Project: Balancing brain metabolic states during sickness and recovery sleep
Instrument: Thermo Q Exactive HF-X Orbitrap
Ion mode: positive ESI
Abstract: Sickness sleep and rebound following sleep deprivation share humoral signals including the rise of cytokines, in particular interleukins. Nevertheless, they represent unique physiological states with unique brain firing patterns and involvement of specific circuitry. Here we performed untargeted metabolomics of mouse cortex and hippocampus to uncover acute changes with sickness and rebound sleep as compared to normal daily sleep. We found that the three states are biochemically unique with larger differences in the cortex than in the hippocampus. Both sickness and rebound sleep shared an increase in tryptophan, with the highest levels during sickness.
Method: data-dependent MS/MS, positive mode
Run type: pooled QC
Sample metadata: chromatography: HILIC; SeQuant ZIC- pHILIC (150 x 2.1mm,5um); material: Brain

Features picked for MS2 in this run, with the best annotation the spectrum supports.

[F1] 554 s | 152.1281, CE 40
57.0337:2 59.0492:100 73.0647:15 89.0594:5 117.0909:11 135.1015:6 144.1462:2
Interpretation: C6H18NO3+; most likely C6H14O3 as [M+NH4]+. No structure assigned. Class: Organooxygen compounds. (p = 0.98).
Peaks:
- 59.0492 = C3H7O+
- 73.0647 = C4H9O+
- 89.0594 = C4H9O2+
- 117.0909 = C6H13O2+
- 135.1015 = C6H15O3+

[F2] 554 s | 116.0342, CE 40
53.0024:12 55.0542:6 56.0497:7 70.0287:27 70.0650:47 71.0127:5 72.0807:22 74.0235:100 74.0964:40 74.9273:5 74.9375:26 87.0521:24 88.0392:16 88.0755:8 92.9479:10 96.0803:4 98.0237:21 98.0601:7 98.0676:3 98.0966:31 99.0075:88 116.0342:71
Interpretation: Ion formula C4H6NO3+; adduct and structure open. (p = 0.99).
Peaks:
- 53.0024 = C3HO+
- 70.0287 = C3H4NO+
- 71.0127 = C3H3O2+
- 74.0235 = C2H4NO2+
- 88.0392 = C3H6NO2+
- 98.0237 = C4H4NO2+
- 99.0075 = C4H3O3+
- 116.0342 = C4H6NO3+ (precursor)
Ranked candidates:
- Aspartic acid, NC(CC(=O)O)C(=O)O as [M+H-H2O]+ (0.30)
- 3-aminooxolane-2,5-dione, NC1CC(=O)OC1=O as [M+H]+ (0.04)
- something else (0.66)

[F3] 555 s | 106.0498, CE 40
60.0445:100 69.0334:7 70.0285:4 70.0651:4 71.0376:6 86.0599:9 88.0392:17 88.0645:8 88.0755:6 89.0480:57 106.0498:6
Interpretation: Ion formula C3H8NO3+; adduct and structure open. This ion alone may not settle the call. (p = 0.98).
Peaks:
- 60.0445 = C2H6NO+
- 70.0285 = C3H4NO+
- 88.0392 = C3H6NO2+
- 106.0498 = C3H8NO3+ (precursor)

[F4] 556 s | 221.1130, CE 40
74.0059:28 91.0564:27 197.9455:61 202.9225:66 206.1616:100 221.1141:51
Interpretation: Unassigned.

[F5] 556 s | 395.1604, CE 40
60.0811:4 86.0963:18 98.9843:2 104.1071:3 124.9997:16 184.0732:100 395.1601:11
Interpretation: Unassigned.

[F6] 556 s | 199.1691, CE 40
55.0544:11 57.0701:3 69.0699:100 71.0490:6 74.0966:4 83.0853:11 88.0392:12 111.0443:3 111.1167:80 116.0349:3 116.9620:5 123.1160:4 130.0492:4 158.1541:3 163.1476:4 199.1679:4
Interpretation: Ion formula C12H23O2+; adduct and structure open. (p = 0.96).
Peaks:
- 55.0544 = C4H7+
- 69.0699 = C5H9+
- 71.0490 = C4H7O+
- 83.0853 = C6H11+
- 111.1167 = C8H15+
- 199.1679 = C12H23O2+ (precursor)

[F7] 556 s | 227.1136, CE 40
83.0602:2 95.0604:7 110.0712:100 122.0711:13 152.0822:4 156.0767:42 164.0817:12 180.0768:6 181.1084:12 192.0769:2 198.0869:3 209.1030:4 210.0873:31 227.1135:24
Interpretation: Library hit: Carnosine; C9H14N4O3; [M+H]+; NCCC(=O)NC(Cc1cnc[nH]1)C(=O)O. Belongs to Organic acids and derivatives > Peptidomimetics.
Peaks:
- 83.0602 = C4H7N2+
- 95.0604 = C5H7N2+
- 110.0712 = C5H8N3+ histidine immonium
- 122.0711 = C6H8N3+
- 152.0822 = C7H10N3O+
- 156.0767 = C6H10N3O2+
- 164.0817 = C8H10N3O+
- 180.0768 = C8H10N3O2+
- 181.1084 = C8H13N4O+
- 192.0769 = C9H10N3O2+
- 198.0869 = C8H12N3O3+
- 209.1030 = C9H13N4O2+
- 210.0873 = C9H12N3O3+
- 227.1135 = C9H15N4O3+ (precursor)

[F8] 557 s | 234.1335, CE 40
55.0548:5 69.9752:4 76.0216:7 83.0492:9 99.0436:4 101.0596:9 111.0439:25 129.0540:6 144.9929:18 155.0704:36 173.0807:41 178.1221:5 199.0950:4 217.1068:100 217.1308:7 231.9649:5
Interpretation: Ion formula C10H20NO5+; adduct and structure open. (p = 1.00).
Peaks:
- 55.0548 = C4H7+
- 83.0492 = C5H7O+
- 101.0596 = C5H9O2+
- 111.0439 = C6H7O2+
- 129.0540 = C6H9O3+
- 155.0704 = C8H11O3+
- 173.0807 = C8H13O4+
- 217.1068 = C10H17O5+

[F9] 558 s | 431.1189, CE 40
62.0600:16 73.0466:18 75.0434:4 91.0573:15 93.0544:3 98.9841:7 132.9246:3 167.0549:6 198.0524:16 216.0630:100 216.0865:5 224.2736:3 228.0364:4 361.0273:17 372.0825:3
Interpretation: Unknown.

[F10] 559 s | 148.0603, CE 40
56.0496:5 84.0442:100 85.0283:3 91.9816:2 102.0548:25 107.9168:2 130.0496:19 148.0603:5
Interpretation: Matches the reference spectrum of glutamic acid. Formula C5H9NO4, ion [M+H]+, structure OC(=O)CCC(N)C(=O)O. (Organic acids and derivatives > Carboxylic acids and derivatives).
Peaks:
- 56.0496 = C3H6N+
- 84.0442 = C4H6NO+
- 85.0283 = C4H5O2+
- 102.0548 = C4H8NO2+
- 130.0496 = C5H8NO3+
- 148.0603 = C5H10NO4+ (precursor)

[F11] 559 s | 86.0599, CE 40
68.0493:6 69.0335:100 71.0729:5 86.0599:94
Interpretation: Ion formula C4H8NO+; adduct and structure open. (p = 1.00).
Peaks:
- 68.0493 = C4H6N+
- 69.0335 = C4H5O+
- 86.0599 = C4H8NO+ (precursor)

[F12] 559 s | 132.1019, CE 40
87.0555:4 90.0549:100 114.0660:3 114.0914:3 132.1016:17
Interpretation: C6H14NO2+; most likely C6H13NO2 as [M+H]+. No structure assigned. Class: Carboxylic acids and derivatives. (p = 0.96).
Peaks:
- 90.0549 = C3H8NO2+
- 132.1016 = C6H14NO2+ (precursor)
Ranked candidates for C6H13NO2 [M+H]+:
- 2-(propan-2-ylamino)propanoic acid, CC(C)NC(C)C(=O)O (0.05)
- Leucine, CC(C)CC(N)C(=O)O (0.05)
- something else (0.90)
